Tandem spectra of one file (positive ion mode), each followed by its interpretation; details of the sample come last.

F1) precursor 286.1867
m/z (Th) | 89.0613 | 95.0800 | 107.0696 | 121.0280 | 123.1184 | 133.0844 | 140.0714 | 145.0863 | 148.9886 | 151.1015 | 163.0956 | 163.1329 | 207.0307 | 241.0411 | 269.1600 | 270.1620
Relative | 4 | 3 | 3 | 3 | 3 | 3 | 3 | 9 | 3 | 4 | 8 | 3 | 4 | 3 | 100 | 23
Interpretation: Ion C11H28NO7+, likely [M+NH4]+ of C11H24O7; structure open. Elutes at 1.0 min.
Assigned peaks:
- 145.0863 = C7H13O3+
- 269.1600 = C11H25O7+ (loss of NH3)
Ranked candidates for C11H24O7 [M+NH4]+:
- 1,3-bis[2-(2-hydroxyethoxy)ethoxy]propan-2-ol, OCCOCCOCC(O)COCCOCCO (27%)
- OCCOCC(CO)(COCCO)COCCO (10%)
- COCC(O)COCC(O)COCC(O)COC (5%)
- COCC(CO)(CO)COCC(CO)(CO)CO (4%)
- OCCOCCOCCOCC(CO)(CO)CO (4%)
- none of these (50%)

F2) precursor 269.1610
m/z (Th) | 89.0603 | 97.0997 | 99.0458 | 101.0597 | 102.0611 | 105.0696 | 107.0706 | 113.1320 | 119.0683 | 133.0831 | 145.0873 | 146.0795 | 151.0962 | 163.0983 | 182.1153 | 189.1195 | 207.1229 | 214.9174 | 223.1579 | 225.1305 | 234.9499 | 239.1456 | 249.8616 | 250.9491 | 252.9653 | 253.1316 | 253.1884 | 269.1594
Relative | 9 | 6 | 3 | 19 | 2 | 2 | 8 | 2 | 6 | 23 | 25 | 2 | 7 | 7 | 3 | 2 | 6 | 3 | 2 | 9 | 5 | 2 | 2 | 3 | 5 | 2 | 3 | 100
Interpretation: Ion C11H25O7+, likely [M+H]+ of C11H24O7; structure open. Elutes at 1.4 min.
Assigned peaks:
- 89.0603 = C4H9O2+
- 97.0997 = C7H13+
- 99.0458 = C5H7O2+
- 101.0597 = C5H9O2+
- 105.0696 = C8H9+
- 107.0706 = C4H11O3+
- 113.1320 = C8H17+
- 145.0873 = C7H13O3+
- 151.0962 = C6H15O4+
- 163.0983 = C7H15O4+
- 207.1229 = C9H19O5+ (loss of C2H6O2)
- 269.1594 = C11H25O7+ (precursor)
Ranked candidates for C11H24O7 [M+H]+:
- 1,3-bis[2-(2-hydroxyethoxy)ethoxy]propan-2-ol, OCCOCCOCC(O)COCCOCCO (15%)
- OCCOCCOCCOCC(O)COCCO (in silico) (8%)
- OCCOCCOCCOCCOCC(O)CO (8%)
- 2-[2-[1,3-bis(2-hydroxyethoxy)propan-2-yloxy]ethoxy]ethanol, OCCOCCOC(COCCO)COCCO (4%)
- none of these (65%)

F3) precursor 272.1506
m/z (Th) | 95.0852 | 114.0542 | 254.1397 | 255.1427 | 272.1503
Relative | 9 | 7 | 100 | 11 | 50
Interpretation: Formula only (level 4): C13H21NO5, [M+H]+. Elutes at 2.5 min.
Assigned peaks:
- 95.0852 = C7H11+
- 114.0542 = C5H8NO2+
- 254.1397 = C13H20NO4+ (loss of H2O)
- 272.1503 = C13H22NO5+ (precursor)

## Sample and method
Organism or sample type: Homo sapiens
MS platform: maXis
Sample: extract: ethanol-water 1:1; clinical group: healthy; material: facial skin swab; method: C18 reverse phase, ESI positive, maXis
Study: Shiseido skin samples
Tags: skin, beauty products
